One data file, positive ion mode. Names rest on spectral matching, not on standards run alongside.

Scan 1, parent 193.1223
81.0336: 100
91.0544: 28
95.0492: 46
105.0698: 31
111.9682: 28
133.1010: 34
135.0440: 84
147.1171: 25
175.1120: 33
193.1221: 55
Composition C12H17O2+; not identified further. Elutes at 3.5 min.
Peak assignments: 193.1221: precursor | 175.1120: C12H15O+ (H2O lost) | 147.1171: C11H15+ (CH2O2 lost) | 135.0440: C8H7O2+ (C4H10 lost) | 133.1010: C10H13+ (C2H4O2 lost) | 105.0698: C8H9+ (C4H8O2 lost) | 95.0492: C6H7O+ (C6H10O lost) | 91.0544: C7H7+ | 81.0336: C5H5O+

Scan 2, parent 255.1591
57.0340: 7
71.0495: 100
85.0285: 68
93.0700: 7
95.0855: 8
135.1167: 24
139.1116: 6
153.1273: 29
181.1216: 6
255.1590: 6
Composition C14H23O4+; not identified further. Elutes at 3.6 min.
Peak assignments: 255.1590: precursor | 181.1216: C11H17O2+ (C3H6O2 lost) | 153.1273: C10H17O+ | 139.1116: C9H15O+ | 135.1167: C10H15+ | 95.0855: C7H11+ | 93.0700: C7H9+ | 85.0285: C4H5O2+ | 71.0495: C4H7O+ | 57.0340: C3H5O+

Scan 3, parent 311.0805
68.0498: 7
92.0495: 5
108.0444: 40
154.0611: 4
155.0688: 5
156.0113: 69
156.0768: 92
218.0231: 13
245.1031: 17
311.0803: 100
C12H14N4O4S, seen as [M+H]+. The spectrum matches Sulfadimethoxine, COc1cc(NS(=O)(=O)c2ccc(N)cc2)nc(OC)n1 (MSI level 2). Elutes at 3.6 min.
Peak assignments: 311.0803: precursor | 245.1031: C12H13N4O2+ (H2O2S lost) | 218.0231: C6H8N3O4S+ (C6H7N lost) | 156.0768: C6H10N3O2+ | 156.0113: C6H6NO2S+ | 154.0611: C6H8N3O2+ | 108.0444: C6H6NO+ | 92.0495: C6H6N+

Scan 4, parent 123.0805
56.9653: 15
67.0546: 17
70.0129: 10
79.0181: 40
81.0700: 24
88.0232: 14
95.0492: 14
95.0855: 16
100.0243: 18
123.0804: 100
C8H11O+; most likely C8H10O as [M+H]+. No structure assigned. Elutes at 3.6 min.
Peak assignments: 123.0804: precursor | 95.0855: C7H11+ (CO lost) | 95.0492: C6H7O+ (C2H4 lost) | 81.0700: C6H9+ (C2H2O lost) | 79.0181: C5H3O+ (C3H8 lost) | 67.0546: C5H7+ (C3H4O lost)

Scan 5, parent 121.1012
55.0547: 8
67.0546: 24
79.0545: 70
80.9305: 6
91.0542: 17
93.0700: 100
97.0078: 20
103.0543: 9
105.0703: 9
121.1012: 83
Composition C9H13+; not identified further. Elutes at 3.7 min.
Peak assignments: 121.1012: precursor | 105.0703: C8H9+ (CH4 lost) | 93.0700: C7H9+ (C2H4 lost) | 91.0542: C7H7+ (C2H6 lost) | 79.0545: C6H7+ (C3H6 lost) | 67.0546: C5H7+ (C4H6 lost) | 55.0547: C4H7+ (C5H6 lost)

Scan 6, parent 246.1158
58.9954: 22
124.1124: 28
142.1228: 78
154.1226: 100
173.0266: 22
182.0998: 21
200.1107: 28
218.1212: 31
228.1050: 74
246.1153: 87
Composition C11H20NO3S+; not identified further. Likely class: Carboxylic acids and derivatives. Elutes at 3.8 min.
Peak assignments: 246.1153: precursor | 228.1050: C11H18NO2S+ (H2O lost) | 218.1212: C10H20NO2S+ (CO lost) | 200.1107: C10H18NOS+ (CH2O2 lost) | 182.0998: C10H16NS+ (CH2O2 + H2O lost) | 173.0266: C7H9O3S+ (C4H11N lost) | 154.1226: C9H16NO+ (C2H4O2S lost) | 142.1228: C8H16NO+ | 124.1124: C8H14N+ | 58.9954: C2H3S+

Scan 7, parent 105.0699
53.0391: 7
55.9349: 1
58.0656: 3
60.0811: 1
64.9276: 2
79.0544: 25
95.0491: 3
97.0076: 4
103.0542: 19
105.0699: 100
Composition C8H9+; not identified further. Elutes at 3.9 min.
Peak assignments: 105.0699: precursor | 79.0544: C6H7+ (C2H2 lost) | 53.0391: C4H5+ (C4H4 lost)

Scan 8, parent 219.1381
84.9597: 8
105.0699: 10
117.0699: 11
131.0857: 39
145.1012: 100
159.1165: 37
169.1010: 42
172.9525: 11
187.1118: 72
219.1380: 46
Composition C14H19O2+; not identified further. Elutes at 3.9 min.
Peak assignments: 219.1380: precursor | 187.1118: C13H15O+ (CH4O lost) | 169.1010: C13H13+ (CH6O2 lost) | 159.1165: C12H15+ (C2H4O2 lost) | 145.1012: C11H13+ (C3H6O2 lost) | 131.0857: C10H11+ (C4H8O2 lost) | 117.0699: C9H9+ | 105.0699: C8H9+

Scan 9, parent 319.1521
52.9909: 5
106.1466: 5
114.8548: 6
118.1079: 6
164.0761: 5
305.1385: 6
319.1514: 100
Not annotated. Elutes at 4.0 min.

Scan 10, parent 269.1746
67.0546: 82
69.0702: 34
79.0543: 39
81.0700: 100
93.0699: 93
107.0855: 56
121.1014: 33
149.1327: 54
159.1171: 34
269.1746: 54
Composition C15H25O4+; not identified further. Elutes at 4.1 min.
Peak assignments: 269.1746: precursor | 159.1171: C12H15+ | 149.1327: C11H17+ | 121.1014: C9H13+ | 107.0855: C8H11+ | 93.0699: C7H9+ | 81.0700: C6H9+ | 79.0543: C6H7+ | 69.0702: C5H9+ | 67.0546: C5H7+

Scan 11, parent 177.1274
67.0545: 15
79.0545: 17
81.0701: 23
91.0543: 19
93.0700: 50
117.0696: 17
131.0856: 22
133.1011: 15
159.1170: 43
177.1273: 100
Composition C12H17O+; not identified further. Elutes at 4.1 min.
Peak assignments: 177.1273: precursor | 159.1170: C12H15+ (H2O lost) | 133.1011: C10H13+ (C2H4O lost) | 131.0856: C10H11+ (C2H6O lost) | 117.0696: C9H9+ (C3H8O lost) | 93.0700: C7H9+ (C5H8O lost) | 91.0543: C7H7+ (C5H10O lost) | 81.0701: C6H9+ (C6H8O lost) | 79.0545: C6H7+ (C6H10O lost) | 67.0545: C5H7+

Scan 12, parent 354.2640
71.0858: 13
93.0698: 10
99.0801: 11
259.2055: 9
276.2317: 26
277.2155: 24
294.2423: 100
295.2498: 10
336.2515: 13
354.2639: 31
Composition C20H36NO4+; not identified further. Elutes at 4.1 min.
Peak assignments: 354.2639: precursor | 294.2423: C18H32NO2+ (C2H4O2 lost) | 277.2155: C18H29O2+ (C2H7NO2 lost) | 276.2317: C18H30NO+ (C2H6O3 lost) | 259.2055: C18H27O+ (C2H9NO3 lost) | 99.0801: C6H11O+ | 93.0698: C7H9+ | 71.0858: C5H11+

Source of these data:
Source: Mus musculus
MS platform: Q Exactive
Sex: female
Material: kidney
Method: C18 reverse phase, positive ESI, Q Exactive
Extract: methanol-water (1:1)
Study: ABX 3D Mouse Plates 17-21
Accession: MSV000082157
